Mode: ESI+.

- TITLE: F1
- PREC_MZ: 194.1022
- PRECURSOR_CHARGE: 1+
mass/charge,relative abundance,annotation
58.0657,5,C3H8N+
62.0606,7,C2H8NO+
72.0448,7,C3H6NO+
74.0605,17,C3H8NO+
86.0602,35,C4H8NO+
97.0287,5,C5H5O2+ (C2H11NO3 lost)
98.0600,10,C5H8NO+ (C2H8O4 lost)
104.0709,6,C4H10NO2+ (C3H6O3 lost)
105.0368,6,
112.0758,11,C6H10NO+ (CH6O4 lost)
116.0707,8,C5H10NO2+ (C2H6O3 lost)
135.0441,10,
140.0707,16,C7H10NO2+ (3 H2O lost)
148.0755,7,
156.9749,13,
158.0814,100,C7H12NO3+ (2 H2O lost)
170.9139,16,
174.9851,13,
176.0921,71,C7H14NO4+ (H2O lost)
179.9908,32,
188.9247,59,
194.1018,6,precursor
$$$$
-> Likely formula C7H15NO5 ([M+H]+, ion C7H16NO5+). Retention 0.3 min.

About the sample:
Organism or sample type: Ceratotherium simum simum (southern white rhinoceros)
Acquired on: Q Exactive
Study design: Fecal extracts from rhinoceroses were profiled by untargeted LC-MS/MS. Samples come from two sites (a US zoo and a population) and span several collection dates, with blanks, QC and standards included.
Sex: female
Method: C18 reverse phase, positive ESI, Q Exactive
Material: feces
Setting: zoo
Latitude and longitude as deposited: 32.88 N, 117.23 W
Health: healthy
Extract: methanol-water (1:1)
Dataset: SD Zoo - Rhino fecal samples 2019
